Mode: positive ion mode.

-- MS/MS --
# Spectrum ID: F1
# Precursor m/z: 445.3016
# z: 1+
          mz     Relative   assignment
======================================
     70.0660          210     C4H8N+
     72.0815          581    C4H10N+
     86.0970          999    C5H12N+
    120.0804          122    C8H10N+
    173.1287          271 C8H17N2O2+
    187.1445          367 C9H19N2O2+
    201.1233          198 C9H17N2O3+
    215.1397          253 C10H19N2O3+
    231.1707          207 C11H23N2O3+
    245.1850          115
Annotation: C21H41N4O6+; most likely C21H40N4O6 as [M+H]+. No structure assigned. tR 184 s.

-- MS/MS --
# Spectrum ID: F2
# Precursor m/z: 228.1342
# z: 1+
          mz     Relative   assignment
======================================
     69.0706           64      C5H9+
     70.0658          200     C4H8N+
     72.0815          146    C4H10N+
     84.0811           87    C5H10N+
     86.0970          999    C5H12N+
    141.1024          104  C7H13N2O+
    155.1181           89  C8H15N2O+
    183.1126          128 C9H15N2O2+
    200.1397           92 C9H18N3O2+
    201.1248           79
Annotation: Composition C10H18N3O3+; not identified further. This ion alone may not settle the call. tR 128 s.

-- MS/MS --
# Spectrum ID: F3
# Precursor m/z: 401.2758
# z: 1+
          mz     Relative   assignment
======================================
     70.0659          128     C4H8N+
     72.0815          440    C4H10N+
     86.0970          999    C5H12N+
    129.1024          166  C6H13N2O+
    170.0607           96   C11H8NO+
    171.1129           82 C8H15N2O2+
    185.1651          225 C10H21N2O+
    213.1601           77 C11H21N2O2+
    215.1381           95
    245.1862           82 C12H25N2O3+
Annotation: C19H37N4O5+; most likely C19H36N4O5 as [M+H]+. No structure assigned. Class: Polypeptides. tR 179 s.

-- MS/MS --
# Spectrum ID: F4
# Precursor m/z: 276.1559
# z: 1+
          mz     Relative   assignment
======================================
     60.0453          291    C2H6NO+
     70.0659          324     C4H8N+
     84.0451          270    C4H6NO+
     84.0814          673    C5H10N+
     86.0971          999    C5H12N+
    117.0663          318  C4H9N2O2+
    120.0811          352    C8H10N+
    129.1026          469  C6H13N2O+
    132.1022          461  C6H14NO2+
    145.0611          271  C5H9N2O3+
Annotation: C11H22N3O5+; most likely C11H21N3O5 as [M+H]+. No structure assigned. Class: Carboxylic acids and derivatives. tR 36 s.

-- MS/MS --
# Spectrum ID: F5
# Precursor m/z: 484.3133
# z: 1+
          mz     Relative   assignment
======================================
     70.0658          738     C4H8N+
     72.0815          389    C4H10N+
     84.0815           61    C5H10N+
     86.0972          258    C5H12N+
    120.0811           75    C8H10N+
    136.0760          100   C8H10NO+
    157.0976           60 C7H13N2O2+
    215.1389          104 C10H19N2O3+
    219.1126           73 C12H15N2O2+
    229.1547          999 C11H21N2O3+
Annotation: Composition C23H42N5O6+; not identified further. Class: Polypeptides. tR 180 s.

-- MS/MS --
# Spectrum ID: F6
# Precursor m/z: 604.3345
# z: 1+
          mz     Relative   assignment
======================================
     70.0659          644     C4H8N+
     72.0815          235    C4H10N+
     86.0971          138    C5H12N+
    120.0810          338    C8H10N+
    132.1022          137  C6H14NO2+
    181.0975           63 C9H13N2O2+
    209.0917           78 C10H13N2O3+
    219.1492          235 C13H19N2O+
    229.1548          999 C11H21N2O3+
    247.1443          171 C14H19N2O2+
Annotation: Composition C30H46N5O8+; not identified further. tR 193 s.

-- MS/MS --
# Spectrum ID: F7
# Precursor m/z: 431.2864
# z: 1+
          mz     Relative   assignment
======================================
     70.0661          175     C4H8N+
     72.0815          316    C4H10N+
     84.0813           92    C5H10N+
     86.0970          999    C5H12N+
    120.0810          208    C8H10N+
    159.1124          211 C7H15N2O2+
    173.1284          272 C8H17N2O2+
    187.1077          130 C8H15N2O3+
    201.1231          162 C9H17N2O3+
    245.1859          177 C12H25N2O3+
Annotation: C20H39N4O6+; most likely C20H38N4O6 as [M+H]+. No structure assigned. tR 182 s.

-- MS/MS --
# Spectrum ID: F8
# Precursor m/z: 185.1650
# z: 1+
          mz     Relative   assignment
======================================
     69.0705           39
     72.0815          204    C4H10N+
     79.8804           21
     84.9605           68
     86.0971          999    C5H12N+
     87.1003           45
    138.0552           24
    157.0995           24
    157.1337          102  C8H17N2O+
    165.0778           24
Annotation: Composition C10H21N2O+; not identified further. Class: Carboxylic acids and derivatives. tR 174 s.

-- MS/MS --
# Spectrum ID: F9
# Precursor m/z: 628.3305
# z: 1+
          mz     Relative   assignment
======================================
     70.0659          999     C4H8N+
     72.0815          145    C4H10N+
    155.0816          530 C7H11N2O2+
    186.1237          257 C8H16N3O2+
    187.0720          167
    197.1284          126 C10H17N2O2+
    243.1335          247 C11H19N2O4+
    284.1240          475 C12H18N3O5+
    415.2186          756 C18H31N4O7+
    416.2225          129
Annotation: C27H46N7O10+; most likely C27H45N7O10 as [M+H]+. No structure assigned. Class: Carboxylic acids and derivatives. tR 154 s.

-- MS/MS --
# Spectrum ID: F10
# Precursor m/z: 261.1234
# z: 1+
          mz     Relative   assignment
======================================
     81.0710           69      C6H9+
     86.0970          268    C5H12N+
    120.0811          999    C8H10N+
    121.0840           68
    136.1130           95    C9H14N+
    187.1231          228  C12H15N2+
    215.1180          384 C13H15N2O+
    238.0388           73
    243.1133          152 C14H15N2O2+
    261.1246          302  precursor
Annotation: C14H17N2O3+; most likely C14H16N2O3 as [M+H]+. No structure assigned. Class: Carboxylic acids and derivatives. tR 168 s.
Chance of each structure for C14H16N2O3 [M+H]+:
- cyclo(-L-Phe-D-6-Hyp), O=C1C(Cc2ccccc2)N=C(O)C2(O)CCCN12 (47%)
- 3S-hydroxylcyclo(S-Pro-S-Phe), O=C1NC(Cc2ccccc2)C(=O)N2C(O)CCC12 (17%)
- cyclo(Phe-4-Hyp), O=C1C(Cc2ccccc2)N=C(O)C2CC(O)CN12 (9%)
- none of these (27%)

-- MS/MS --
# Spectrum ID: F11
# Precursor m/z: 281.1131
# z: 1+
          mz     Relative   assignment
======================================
     86.0971          117
     88.0400          348   C3H6NO2+
    120.0811          999 C8H10N+ phenylalanine immonium
    130.0656           89     C9H8N+
    166.0864          735  C9H12NO2+
    175.0865          330 C10H11N2O+
    200.0707          384 C12H10NO2+
    221.0924          180 C11H13N2O3+
    235.1078          198 C12H15N2O3+
    246.0763          175 C13H12NO4+
Annotation: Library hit: Asp-Phe; C13H16N2O5; [M+H]+; NC(CC(=O)O)C(O)=NC(Cc1ccccc1)C(=O)O. (Carboxylic acids and derivatives). tR 56 s.

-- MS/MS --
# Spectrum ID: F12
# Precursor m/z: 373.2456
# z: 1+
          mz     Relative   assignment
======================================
     70.0659          234     C4H8N+
     72.0815          204    C4H10N+
     84.0814          157    C5H10N+
     86.0970          999    C5H12N+
    132.1022          289  C6H14NO2+
    143.1183          153  C7H15N2O+
    147.1132          151 C6H15N2O2+
    171.1127          154 C8H15N2O2+
    196.1446          217 C10H18N3O+
    197.1293          172 C10H17N2O2+
Annotation: C17H33N4O5+; most likely C17H32N4O5 as [M+H]+. No structure assigned. tR 146 s.

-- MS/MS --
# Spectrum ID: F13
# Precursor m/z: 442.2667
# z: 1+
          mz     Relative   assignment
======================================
     70.0658          999     C4H8N+
     72.0814          245    C4H10N+
     84.0815           73    C5H10N+
     86.0969          245    C5H12N+
    110.0715           85    C5H8N3+
    129.1025          100  C6H13N2O+
    169.1342           75  C9H17N2O+
    186.1237          214 C8H16N3O2+
    215.1395          235 C10H19N2O3+
    229.1548          686 C11H21N2O3+
Annotation: C20H36N5O6+; most likely C20H35N5O6 as [M+H]+. No structure assigned. tR 153 s.
Chance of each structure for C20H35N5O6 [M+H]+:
- CCC(C)C(NC(=O)C1CCCN1C(=O)C(NC(=O)C(N)CC(N)=O)C(C)C)C(=O)O (in silico) (10%)
- CC(C)CC(NC(=O)C1CCCN1C(=O)C(NC(=O)C(N)CC(N)=O)C(C)C)C(=O)O (in silico) (5%)
- none of these (85%)

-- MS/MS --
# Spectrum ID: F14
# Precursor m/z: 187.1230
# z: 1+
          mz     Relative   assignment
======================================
     70.0659          999     C4H8N+
     72.0815          235    C4H10N+
     86.0971          165
    118.0655          155     C8H8N+
    144.0810          152   C10H10N+
    146.0602          521
    160.0759          183
    160.1120          382   C11H14N+
    170.0965          141   C12H12N+
    187.1237          196  precursor
Annotation: Composition C12H15N2+; not identified further. Possibly formed in the source. tR 168 s.

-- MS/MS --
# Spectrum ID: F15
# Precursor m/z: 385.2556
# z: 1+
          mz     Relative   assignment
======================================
     70.0660          978     C4H8N+
     72.0816          181    C4H10N+
     84.0814          270    C5H10N+
     86.0971          195    C5H12N+
    110.0716          366    C5H8N3+
    112.0875          239   C5H10N3+
    116.0710          160  C5H10NO2+
    175.1193          291 C6H15N4O2+
    229.1552          211 C11H21N2O3+
    385.2565          999  precursor
Annotation: Level 3: C17H32N6O4 | [M+H]+ | CCC(C)C(N)C(=O)N1CCCC1C(=O)NC(CCCN=C(N)N)C(=O)O or isomer. tR 30 s.

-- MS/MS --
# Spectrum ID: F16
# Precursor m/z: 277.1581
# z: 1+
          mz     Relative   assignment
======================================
     56.0503          441     C3H6N+
     61.0115          158     C2H5S+
     74.0243           87
     86.0969          479    C5H12N+
    104.0534          999   C4H10NS+
    120.0812          141    C8H10N+
    136.0754           81
    146.1177          608  C7H16NO2+
    149.0964          199
    229.1544          125 C11H21N2O3+
Annotation: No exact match. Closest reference: Met-Leu, CSCCC(N)C(=O)NC(CC(C)C)C(=O)O ([M+H]+ 263.1424), shifted by +14.0157 (+CH2). 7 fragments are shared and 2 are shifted. Ion C12H25N2O3S+, neutral C12H24N2O3S. Suggests one more CH2 (methylated form or homolog). The formula is firmer than the structure. tR 178 s.

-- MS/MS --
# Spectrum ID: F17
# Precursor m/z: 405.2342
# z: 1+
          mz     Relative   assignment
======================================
     72.0816          999    C4H10N+
     84.0814           49    C5H10N+
     86.0971          157    C5H12N+
    159.1127          200 C7H15N2O2+
    169.0972           62 C8H13N2O2+
    173.1289           64 C8H17N2O2+
    187.1077          165 C8H15N2O3+
    201.1241           61 C9H17N2O3+
    219.1347          130 C9H19N2O4+
    268.1659          105 C13H22N3O3+
Annotation: C17H33N4O7+; most likely C17H32N4O7 as [M+H]+. No structure assigned. tR 38 s.
Chance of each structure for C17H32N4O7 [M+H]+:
- CC(C)C(N)C(=O)NC(CO)C(=O)NC(C(=O)NC(C(=O)O)C(C)O)C(C)C (in silico) (14%)
- none of these (86%)

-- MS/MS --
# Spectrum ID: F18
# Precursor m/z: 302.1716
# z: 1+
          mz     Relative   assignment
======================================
     70.0659          999     C4H8N+
     72.0816          606    C4H10N+
     84.0815          583    C5H10N+
     86.0971          902    C5H12N+
    110.0717          659    C5H8N3+
    129.1023          365  C6H13N2O+
    147.1130          225 C6H15N2O2+
    157.0971          385 C7H13N2O2+
    185.0927          336 C8H13N2O3+
    215.1392          411 C10H19N2O3+
Annotation: C13H24N3O5+; most likely C13H23N3O5 as [M+H]+. No structure assigned. Class: Carboxylic acids and derivatives. tR 32 s.
Chance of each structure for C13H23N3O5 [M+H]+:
- Ser-Pro-Val, CC(C)C(NC(=O)C1CCCN1C(=O)C(N)CO)C(=O)O (15%)
- Ser-Val-Pro, CC(C)C(NC(=O)C(N)CO)C(=O)N1CCCC1C(=O)O (10%)
- Pro-Ser-Val, CC(C)C(NC(=O)C(CO)NC(=O)C1CCCN1)C(=O)O (7%)
- none of these (68%)

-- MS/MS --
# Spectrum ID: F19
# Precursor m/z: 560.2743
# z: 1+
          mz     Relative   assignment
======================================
     70.0658          767     C4H8N+
     72.0815          142    C4H10N+
     86.0970          583    C5H12N+
    102.0553           63   C4H8NO2+
    173.0921           87 C7H13N2O3+
    183.0766           80 C8H11N2O3+
    201.0877          113 C8H13N2O4+
    201.1229           62 C9H17N2O3+
    247.1111          999
    248.1119           65
Annotation: C24H42N5O8S+; most likely C24H41N5O8S as [M+H]+. No structure assigned. tR 169 s.
Chance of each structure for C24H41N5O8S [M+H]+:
- CCC(C)C(NC(=O)C(C)NC(=O)C(N)CCC(=O)O)C(=O)N1CCCC1C(=O)NC(CCSC)C(=O)O (18%)
- CSCCC(NC(=O)C1CCCN1C(=O)C(CC(C)C)NC(=O)C(CCC(=O)O)NC(=O)C(C)N)C(=O)O (in silico) (5%)
- CCC(C)C(NC(=O)C(CCC(=O)O)NC(=O)C(C)N)C(=O)N1CCCC1C(=O)NC(CCSC)C(=O)O (in silico) (3%)
- none of these (74%)

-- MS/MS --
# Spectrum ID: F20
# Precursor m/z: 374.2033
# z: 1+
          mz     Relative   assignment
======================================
     70.0660          393     C4H8N+
     72.0816          332    C4H10N+
     84.0815          519    C5H10N+
     86.0971          999    C5H12N+
     87.0559          652   C3H7N2O+
    129.1026          630  C6H13N2O+
    130.0866          334  C6H12NO2+
    132.0772          622 C4H10N3O2+
    147.1130          411 C6H15N2O2+
    243.1088          315 C9H15N4O4+
Annotation: C15H28N5O6+; most likely C15H27N5O6 as [M+H]+. No structure assigned. Class: Polypeptides. tR 35 s.
Chance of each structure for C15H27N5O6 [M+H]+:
- Asn-Gln-Ile, CCC(C)C(NC(=O)C(CCC(N)=O)NC(=O)C(N)CC(N)=O)C(=O)O (9%)
- Asn-Gln-Leu, CC(C)CC(NC(=O)C(CCC(N)=O)NC(=O)C(N)CC(N)=O)C(=O)O (7%)
- none of these (84%)

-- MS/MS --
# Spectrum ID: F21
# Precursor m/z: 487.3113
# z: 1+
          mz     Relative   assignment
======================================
     70.0660          131     C4H8N+
     86.0971          999    C5H12N+
    120.0810           51    C8H10N+
    132.1019          122  C6H14NO2+
    197.1288          120 C10H17N2O2+
    199.1809          155 C11H23N2O+
    215.1394          169 C10H19N2O3+
    227.1760           88 C12H23N2O2+
    243.1338          285 C11H19N2O4+
    245.1856           71 C12H25N2O3+
Annotation: C23H43N4O7+; most likely C23H42N4O7 as [M+H]+. No structure assigned. tR 197 s.

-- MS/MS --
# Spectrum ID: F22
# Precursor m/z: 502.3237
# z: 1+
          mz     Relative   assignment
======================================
     70.0659          213     C4H8N+
     72.0815          967    C4H10N+
     86.0971          999    C5H12N+
    143.1177          323  C7H15N2O+
    157.1341          106  C8H17N2O+
    171.1128          421 C8H15N2O2+
    185.1651          145 C10H21N2O+
    213.1604           90 C11H21N2O2+
    233.1502           93 C10H21N2O4+
    270.1805          266 C13H24N3O3+
Annotation: C23H44N5O7+; most likely C23H43N5O7 as [M+H]+. No structure assigned. Class: Carboxylic acids and derivatives. tR 165 s.

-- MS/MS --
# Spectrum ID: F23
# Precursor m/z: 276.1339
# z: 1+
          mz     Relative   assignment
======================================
     70.0660          108     C4H8N+
     83.0610          999    C4H7N2+
     84.0451          176    C4H6NO+
     84.0815          161    C5H10N+
     86.0971          307    C5H12N+
    120.0812          574    C8H10N+
    129.1023          123  C6H13N2O+
    166.0867          252  C9H12NO2+
    231.1123          100 C13H15N2O2+
    276.1340          591  precursor
Annotation: Composition C14H18N3O3+; not identified further. Class: Carboxylic acids and derivatives. tR 49 s.

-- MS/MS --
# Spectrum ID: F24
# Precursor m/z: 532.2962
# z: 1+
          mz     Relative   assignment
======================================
     70.0657          357     C4H8N+
     74.0607          422    C3H8NO+
     84.0452          196    C4H6NO+
     86.0971          999    C5H12N+
    132.1021          291  C6H14NO2+
    159.0768          470 C6H11N2O3+
    189.1233          302 C8H17N2O3+
    197.1288          212 C10H17N2O2+
    215.1395          520 C10H19N2O3+
    290.1704          328 C12H24N3O5+
Annotation: C23H42N5O9+; most likely C23H41N5O9 as [M+H]+. No structure assigned. tR 166 s.

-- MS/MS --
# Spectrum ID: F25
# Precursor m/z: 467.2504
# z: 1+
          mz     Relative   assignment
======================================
     70.0659          243     C4H8N+
     72.0816          176    C4H10N+
     84.0816          118    C5H10N+
     86.0970          999    C5H12N+
    110.0716          125    C5H8N3+
    120.0812          254    C8H10N+
    176.1073          107  C11H14NO+
    219.1343          162 C9H19N2O4+
    221.1283          147 C12H17N2O2+
    231.1128          146 C13H15N2O2+
Annotation: C22H35N4O7+; most likely C22H34N4O7 as [M+H]+. No structure assigned. Class: Polypeptides. tR 158 s.
Chance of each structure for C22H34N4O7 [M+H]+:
- CCC(C)C(NC(=O)C(NC(=O)C(N)Cc1ccccc1)C(C)O)C(=O)NC(CO)C(=O)O (in silico) (15%)
- none of these (85%)

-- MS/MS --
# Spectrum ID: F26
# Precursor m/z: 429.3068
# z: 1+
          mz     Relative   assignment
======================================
     70.0659           55     C4H8N+
     72.0814           38
     86.0970          999    C5H12N+
    120.0810           28
    132.1018           37
    157.1337          394  C8H17N2O+
    185.1285          267 C9H17N2O2+
    199.1808           50 C11H23N2O+
    245.1858          256 C12H25N2O3+
    298.2122           49 C15H28N3O3+
Annotation: C21H41N4O5+; most likely C21H40N4O5 as [M+H]+. No structure assigned. Class: Polypeptides. tR 198 s.

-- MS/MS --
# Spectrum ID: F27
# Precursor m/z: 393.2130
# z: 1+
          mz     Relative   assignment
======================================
     70.0659          426     C4H8N+
     72.0815          215    C4H10N+
     86.0970          999    C5H12N+
    120.0811          497    C8H10N+
    155.1183          176  C8H15N2O+
    166.0861          176  C9H12NO2+
    200.1390          562 C9H18N3O2+
    228.1352          158 C10H18N3O3+
    234.1245          183 C12H16N3O2+
    263.1392          275 C14H19N2O3+
Annotation: C19H29N4O5+; most likely C19H28N4O5 as [M+H]+. No structure assigned. Class: Polypeptides. tR 175 s.

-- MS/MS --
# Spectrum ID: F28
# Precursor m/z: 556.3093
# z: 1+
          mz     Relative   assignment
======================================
     70.0659          582     C4H8N+
     72.0816          159    C4H10N+
     86.0970          180    C5H12N+
    133.0611           87  C4H9N2O3+
    155.1178           54  C8H15N2O+
    200.1393          626 C9H18N3O2+
    213.0872          141 C9H13N2O4+
    228.1343          373 C10H18N3O3+
    230.1135          999 C9H16N3O4+
    327.2029          147
Annotation: C24H42N7O8+; most likely C24H41N7O8 as [M+H]+. No structure assigned. tR 133 s.
Chance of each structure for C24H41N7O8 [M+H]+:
- CCC(C)C(NC(=O)C(N)CC(N)=O)C(=O)NC(C(=O)N1CCCC1C(=O)NC(CC(N)=O)C(=O)O)C(C)C (in silico) (12%)
- CC(C)CC(NC(=O)C(N)CC(N)=O)C(=O)NC(C(=O)N1CCCC1C(=O)NC(CC(N)=O)C(=O)O)C(C)C (in silico) (3%)
- none of these (85%)

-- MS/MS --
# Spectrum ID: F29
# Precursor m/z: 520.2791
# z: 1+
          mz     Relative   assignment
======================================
     70.0659           68     C4H8N+
     72.0815           51    C4H10N+
     86.0970          999    C5H12N+
    150.0584          135 C5H12NO2S+
    171.1130           81 C8H15N2O2+
    173.1285          542 C8H17N2O2+
    201.1234          358 C9H17N2O3+
    207.0795          143
    314.2064           52
    320.1646          152 C13H26N3O4S+
Annotation: C22H42N5O7S+; most likely C22H41N5O7S as [M+H]+. No structure assigned. Class: Polypeptides. tR 181 s.

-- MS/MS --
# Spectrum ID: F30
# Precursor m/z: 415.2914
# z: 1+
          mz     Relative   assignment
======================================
     70.0658          118     C4H8N+
     72.0815          395    C4H10N+
     86.0970          999    C5H12N+
    120.0808           95    C8H10N+
    143.1181          157  C7H15N2O+
    157.1338          126  C8H17N2O+
    171.1134          137 C8H15N2O2+
    185.1288          135 C9H17N2O2+
    185.1650          172 C10H21N2O+
    213.1596          115 C11H21N2O2+
Annotation: C20H39N4O5+; most likely C20H38N4O5 as [M+H]+. No structure assigned. tR 179 s.
Chance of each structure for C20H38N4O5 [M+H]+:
- CCC(C)C(NC(=O)C(NC(=O)C(NC(=O)C(C)N)C(C)CC)C(C)C)C(=O)O (in silico) (7%)
- CCC(C)C(NC(=O)C(C)N)C(=O)NC(C(=O)NC(CC(C)C)C(=O)O)C(C)C (in silico) (3%)
- none of these (90%)

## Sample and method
Source: Rattus norvegicus
Mass spectrometer: Q Exactive
Preparation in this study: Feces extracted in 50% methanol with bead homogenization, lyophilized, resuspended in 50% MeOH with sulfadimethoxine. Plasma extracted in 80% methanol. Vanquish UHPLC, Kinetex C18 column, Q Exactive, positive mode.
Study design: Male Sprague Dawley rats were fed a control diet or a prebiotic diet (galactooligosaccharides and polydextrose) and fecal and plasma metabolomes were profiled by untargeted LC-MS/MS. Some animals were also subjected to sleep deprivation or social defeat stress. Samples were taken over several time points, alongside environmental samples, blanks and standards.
Extract: methanol-water methanol-water (1:1)
Method: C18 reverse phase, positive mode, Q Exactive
Material: feces
Strain: Sprague Dawley
Treatment: control diet
Sleep: ad libitum
Time: time point 4
Latitude and longitude as deposited: 42.06 N, 87.67 W
Project: ONR Primary - Stool and Plasma
